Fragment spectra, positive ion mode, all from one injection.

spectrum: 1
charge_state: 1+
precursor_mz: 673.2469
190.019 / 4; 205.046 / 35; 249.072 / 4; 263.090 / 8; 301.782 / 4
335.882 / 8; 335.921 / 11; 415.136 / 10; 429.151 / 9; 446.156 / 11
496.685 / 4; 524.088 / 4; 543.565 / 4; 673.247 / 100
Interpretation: The ion is C32H42NaO14+. Confidence 0.97. Observed at 4.5 min.
Peak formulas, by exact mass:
  673.247 C32H42NaO14+ precursor
  429.151 C21H26NaO8+
  415.136 C20H24NaO8+
  263.090 C12H16NaO5+
  205.046 C9H10NaO4+

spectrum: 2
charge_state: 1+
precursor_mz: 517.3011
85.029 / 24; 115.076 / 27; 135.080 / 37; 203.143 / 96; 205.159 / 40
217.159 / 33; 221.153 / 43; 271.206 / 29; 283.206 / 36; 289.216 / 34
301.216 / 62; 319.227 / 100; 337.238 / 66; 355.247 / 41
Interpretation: C26H45O10+; most likely C26H44O10 as [M+H]+. No structure assigned. Likely class: Prenol lipids. Confidence 0.95. Observed at 4.1 min.
Peak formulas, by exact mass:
  355.247 C20H35O5+
  337.238 C20H33O4+
  319.227 C20H31O3+
  289.216 C19H29O2+
  283.206 C20H27O+
  271.206 C19H27O+
  221.153 C14H21O2+
  217.159 C15H21O+
  205.159 C14H21O+
  203.143 C14H19O+
  135.080 C9H11O+
  115.076 C6H11O2+
  85.029 C4H5O2+

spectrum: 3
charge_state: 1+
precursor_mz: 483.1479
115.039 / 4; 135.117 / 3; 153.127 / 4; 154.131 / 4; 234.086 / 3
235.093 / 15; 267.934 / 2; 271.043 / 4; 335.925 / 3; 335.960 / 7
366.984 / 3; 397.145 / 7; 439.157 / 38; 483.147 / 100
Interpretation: C20H28NaO12+; most likely C20H28O12 as [M+Na]+. No structure assigned. Confidence 0.93. Observed at 3.9 min.
Possible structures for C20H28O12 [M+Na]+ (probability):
  COc1cc(CCCO)cc(OC)c1OC1OC(COC(=O)CC(=O)O)C(O)C(O)C1O (in silico): 15%
  other: 85%
Peak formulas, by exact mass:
  483.147 C20H28NaO12+ precursor
  439.157 C19H28NaO10+
  397.145 C17H26NaO9+
  271.043 C9H12NaO8+
  235.093 C11H16NaO4+
  153.127 C10H17O+
  135.117 C10H15+
  115.039 C5H7O3+

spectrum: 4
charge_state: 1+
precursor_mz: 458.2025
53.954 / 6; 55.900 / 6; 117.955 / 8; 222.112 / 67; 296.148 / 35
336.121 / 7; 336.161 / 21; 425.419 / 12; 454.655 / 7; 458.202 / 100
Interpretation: Unknown. Observed at 2.3 min.

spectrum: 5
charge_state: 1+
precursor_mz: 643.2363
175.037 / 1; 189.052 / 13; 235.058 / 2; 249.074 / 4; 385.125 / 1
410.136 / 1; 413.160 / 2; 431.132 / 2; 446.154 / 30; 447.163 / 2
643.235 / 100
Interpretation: C31H40NaO13+; most likely C31H40O13 as [M+Na]+. No structure assigned. Likely class: Dibenzylbutane lignans. Confidence 0.99. Observed at 4.5 min.
Peak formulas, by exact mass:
  643.235 C31H40NaO13+ precursor
  447.163 C21H28NaO9+
  446.154 C21H27NaO9+•
  385.125 C19H22NaO7+
  249.074 C11H14NaO5+
  235.058 C10H12NaO5+
  189.052 C9H10NaO3+
  175.037 C8H8NaO3+

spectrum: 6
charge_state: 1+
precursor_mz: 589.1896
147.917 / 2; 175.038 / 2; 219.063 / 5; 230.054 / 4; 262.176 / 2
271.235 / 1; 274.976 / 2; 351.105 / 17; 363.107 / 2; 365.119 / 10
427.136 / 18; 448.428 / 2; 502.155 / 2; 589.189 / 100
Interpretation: C27H34NaO13+; most likely C27H34O13 as [M+Na]+. No structure assigned. Likely class: Lignan glycosides. Confidence 0.98. Observed at 4.5 min.
Peak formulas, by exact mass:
  589.189 C27H34NaO13+ precursor
  427.136 C21H24NaO8+
  365.119 C16H22NaO8+
  363.107 C18H19O8+
  351.105 C15H20NaO8+
  219.063 C10H12NaO4+
  175.038 C8H8NaO3+

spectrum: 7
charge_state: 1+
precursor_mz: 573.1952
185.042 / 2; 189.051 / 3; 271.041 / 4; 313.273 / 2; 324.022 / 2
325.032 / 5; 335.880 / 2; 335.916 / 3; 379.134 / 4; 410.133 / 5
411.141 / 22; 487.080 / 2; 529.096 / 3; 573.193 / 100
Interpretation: C27H34NaO12+; most likely C27H34O12 as [M+Na]+. No structure assigned. Likely class: Lignan glycosides. Confidence 0.96. Observed at 4.7 min.
Possible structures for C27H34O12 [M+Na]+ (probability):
  COc1cc(CC2COC(=O)C2Cc2cc(OC)c(O)c(OC)c2)ccc1OC1OC(CO)C(O)C(O)C1O (in silico): 5%
  COc1cc(CC2COC(=O)C2Cc2cc(OC)c(OC3OC(CO)C(O)C(O)C3O)c(OC)c2)ccc1O (in silico): 4%
  Tracheloside, COc1ccc(CC2COC(=O)C2(O)Cc2ccc(OC3OC(CO)C(O)C(O)C3O)c(OC)c2)cc1OC: 3%
  other: 88%
Peak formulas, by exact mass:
  573.193 C27H34NaO12+ precursor
  411.141 C21H24NaO7+
  410.133 C21H23NaO7+•
  325.032 C15H10NaO7+
  271.041 C9H12NaO8+
  189.051 C9H10NaO3+
  185.042 C6H10NaO5+

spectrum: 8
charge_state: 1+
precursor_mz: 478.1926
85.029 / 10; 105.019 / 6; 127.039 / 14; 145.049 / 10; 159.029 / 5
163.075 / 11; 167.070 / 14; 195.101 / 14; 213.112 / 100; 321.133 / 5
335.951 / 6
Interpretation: C20H32NO12+; most likely C20H28O12 as [M+NH4]+. No structure assigned. Confidence 0.98. Observed at 4.0 min.
Possible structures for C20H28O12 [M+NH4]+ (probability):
  COc1cc(CCCO)cc(OC)c1OC1OC(COC(=O)CC(=O)O)C(O)C(O)C1O (in silico): 13%
  other: 87%
Peak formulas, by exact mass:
  321.133 C17H21O6+
  213.112 C11H17O4+
  195.101 C11H15O3+
  167.070 C9H11O3+
  163.075 C10H11O2+
  159.029 C6H7O5+
  145.049 C6H9O4+
  127.039 C6H7O3+
  105.019 C3H5O4+
  85.029 C4H5O2+

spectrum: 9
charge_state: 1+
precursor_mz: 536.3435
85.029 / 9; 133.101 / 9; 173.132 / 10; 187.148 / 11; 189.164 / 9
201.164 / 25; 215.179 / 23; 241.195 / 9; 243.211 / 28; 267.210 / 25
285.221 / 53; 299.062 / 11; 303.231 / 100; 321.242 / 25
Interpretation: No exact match. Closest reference: Atractyloside B, CC(C)(OC1OC(CO)C(O)C(O)C1O)C1CCC(O)(CO)C2CC(O)C(C)(O)C2C1 ([M+NH4]+ 468.2803), shifted by +68.0626 (+C5H8). Formula C26H46O10, [M+NH4]+. The link is tentative. Observed at 4.3 min.
Peak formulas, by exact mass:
  285.221 C20H29O+
  267.210 C20H27+
  243.211 C18H27+
  241.195 C18H25+
  215.179 C16H23+
  201.164 C15H21+
  189.164 C14H21+
  187.148 C14H19+
  173.132 C13H17+
  133.101 C10H13+

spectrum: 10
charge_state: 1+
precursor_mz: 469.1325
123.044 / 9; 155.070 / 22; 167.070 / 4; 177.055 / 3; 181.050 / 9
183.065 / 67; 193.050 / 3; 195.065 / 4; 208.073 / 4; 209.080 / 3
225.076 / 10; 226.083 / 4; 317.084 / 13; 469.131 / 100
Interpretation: C19H26NaO12+; most likely C19H26O12 as [M+Na]+. No structure assigned. Confidence 0.97. Observed at 4.1 min.
Peak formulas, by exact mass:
  469.131 C19H26NaO12+ precursor
  317.084 C11H18NaO9+
  225.076 C11H13O5+
  209.080 C11H13O4+
  195.065 C10H11O4+
  193.050 C10H9O4+
  183.065 C9H11O4+
  181.050 C9H9O4+
  177.055 C10H9O3+
  167.070 C9H11O3+
  155.070 C8H11O3+
  123.044 C7H7O2+

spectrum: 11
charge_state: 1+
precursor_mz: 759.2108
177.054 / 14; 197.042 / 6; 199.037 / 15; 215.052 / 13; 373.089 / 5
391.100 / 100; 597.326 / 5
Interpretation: The ion is C34H40NaO18+. Confidence 0.97. Observed at 3.8 min.
Peak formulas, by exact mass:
  391.100 C17H20NaO9+
  373.089 C17H18NaO8+
  215.052 C7H12NaO6+
  199.037 C10H8NaO3+
  197.042 C7H10NaO5+
  177.054 C10H9O3+

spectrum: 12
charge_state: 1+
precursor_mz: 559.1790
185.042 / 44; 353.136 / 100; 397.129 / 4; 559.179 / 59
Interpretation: C26H32NaO12+; most likely C26H32O12 as [M+Na]+. No structure assigned. Confidence 0.99. Observed at 4.8 min.
Peak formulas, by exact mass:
  559.179 C26H32NaO12+ precursor
  397.129 C22H21O7+
  353.136 C19H22NaO5+
  185.042 C6H10NaO5+

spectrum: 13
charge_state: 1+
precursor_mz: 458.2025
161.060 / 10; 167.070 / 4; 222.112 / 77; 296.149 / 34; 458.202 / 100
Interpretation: Tentative composition C21H32NO10+. Confidence 0.61. Observed at 1.9 min.
Peak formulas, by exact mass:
  458.202 C21H32NO10+ precursor
  296.149 C15H22NO5+
  222.112 C12H16NO3+
  167.070 C9H11O3+
  161.060 C10H9O2+

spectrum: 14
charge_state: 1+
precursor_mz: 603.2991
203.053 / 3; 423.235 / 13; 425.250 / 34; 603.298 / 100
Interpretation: C27H48NaO13+; most likely C27H48O13 as [M+Na]+. No structure assigned. Confidence 0.98. Observed at 4.5 min.
Possible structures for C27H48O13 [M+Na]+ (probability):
  C=CC(C)(CCC=C(C)CCC(OC1OC(CO)C(O)C(O)C1O)C(C)(C)O)OC1OC(CO)C(O)C(O)C1O (in silico): 13%
  C=CC(C)(CCC=C(C)CCC(O)C(C)(C)OC1OC(CO)C(O)C(O)C1O)OC1OC(CO)C(O)C(O)C1O (in silico): 5%
  other: 82%
Peak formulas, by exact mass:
  603.298 C27H48NaO13+ precursor
  425.250 C21H38NaO7+
  423.235 C21H36NaO7+
  203.053 C6H12NaO6+

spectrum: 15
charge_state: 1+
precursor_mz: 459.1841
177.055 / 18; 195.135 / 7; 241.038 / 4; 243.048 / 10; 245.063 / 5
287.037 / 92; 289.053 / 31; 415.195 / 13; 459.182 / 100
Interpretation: C19H32NaO11+; most likely C19H32O11 as [M+Na]+. No structure assigned. Confidence 0.95. Observed at 3.8 min.
Peak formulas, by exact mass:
  459.182 C19H32NaO11+ precursor
  415.195 C18H32NaO9+
  289.053 C9H14NaO9+
  287.037 C9H12NaO9+
  245.063 C8H14NaO7+
  243.048 C8H12NaO7+
  195.135 C10H20NaO2+
  177.055 C10H9O3+

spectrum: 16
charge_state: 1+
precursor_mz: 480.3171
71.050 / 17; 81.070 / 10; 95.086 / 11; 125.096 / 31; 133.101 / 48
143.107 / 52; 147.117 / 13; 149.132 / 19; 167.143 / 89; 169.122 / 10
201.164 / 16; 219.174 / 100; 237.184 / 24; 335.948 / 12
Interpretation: C23H46NO9+; most likely C23H42O9 as [M+NH4]+. No structure assigned. Confidence 0.93. Observed at 4.1 min.
Peak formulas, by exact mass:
  237.184 C15H25O2+
  219.174 C15H23O+
  201.164 C15H21+
  169.122 C10H17O2+
  167.143 C11H19O+
  149.132 C11H17+
  147.117 C11H15+
  143.107 C8H15O2+
  133.101 C10H13+
  125.096 C8H13O+
  95.086 C7H11+
  81.070 C6H9+
  71.050 C4H7O+

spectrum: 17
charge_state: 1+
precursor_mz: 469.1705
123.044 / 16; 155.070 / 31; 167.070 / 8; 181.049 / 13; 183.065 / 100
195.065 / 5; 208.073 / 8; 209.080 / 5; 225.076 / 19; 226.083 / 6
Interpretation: The ion is C22H29O11+. Confidence 0.98. Observed at 4.1 min.
Peak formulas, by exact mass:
  225.076 C11H13O5+
  209.080 C11H13O4+
  195.065 C10H11O4+
  183.065 C9H11O4+
  181.049 C9H9O4+
  167.070 C9H11O3+
  155.070 C8H11O3+
  123.044 C7H7O2+

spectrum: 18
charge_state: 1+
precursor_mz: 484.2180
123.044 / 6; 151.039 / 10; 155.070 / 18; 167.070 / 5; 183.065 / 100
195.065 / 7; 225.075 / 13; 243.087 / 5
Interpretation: C23H34NO10+; most likely C23H30O10 as [M+NH4]+. No structure assigned. Confidence 0.94. Observed at 4.1 min.
Peak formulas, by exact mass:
  243.087 C11H15O6+
  225.075 C11H13O5+
  195.065 C10H11O4+
  183.065 C9H11O4+
  167.070 C9H11O3+
  155.070 C8H11O3+
  151.039 C8H7O3+
  123.044 C7H7O2+

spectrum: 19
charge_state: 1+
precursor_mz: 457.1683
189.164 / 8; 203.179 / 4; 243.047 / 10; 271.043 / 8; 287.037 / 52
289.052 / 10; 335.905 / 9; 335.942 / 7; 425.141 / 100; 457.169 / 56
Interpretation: C19H30NaO11+; most likely C19H30O11 as [M+Na]+. No structure assigned. Another ion of the same compound would help confirm this. Confidence 0.92. Observed at 4.8 min.
Peak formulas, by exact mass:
  457.169 C19H30NaO11+ precursor
  425.141 C18H26NaO10+
  289.052 C9H14NaO9+
  287.037 C9H12NaO9+
  271.043 C9H12NaO8+
  243.047 C8H12NaO7+
  203.179 C15H23+
  189.164 C14H21+

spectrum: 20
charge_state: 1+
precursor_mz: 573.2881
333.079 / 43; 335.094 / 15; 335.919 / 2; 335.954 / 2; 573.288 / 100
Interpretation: C26H46NaO12+; most likely C26H46O12 as [M+Na]+. No structure assigned. Confidence 0.95. Observed at 4.7 min.
Peak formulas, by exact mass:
  573.288 C26H46NaO12+ precursor
  335.094 C11H20NaO10+
  333.079 C11H18NaO10+

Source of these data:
Sample origin: Symphyotrichum dumosum
Acquired on: Orbitrap Fusion
Study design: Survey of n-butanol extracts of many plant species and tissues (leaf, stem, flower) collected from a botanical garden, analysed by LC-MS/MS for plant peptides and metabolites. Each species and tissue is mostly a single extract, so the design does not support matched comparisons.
Material: stem
Setting: botanical garden, adult live plants
Study: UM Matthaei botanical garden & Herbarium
Tags: Plant peptides
Repository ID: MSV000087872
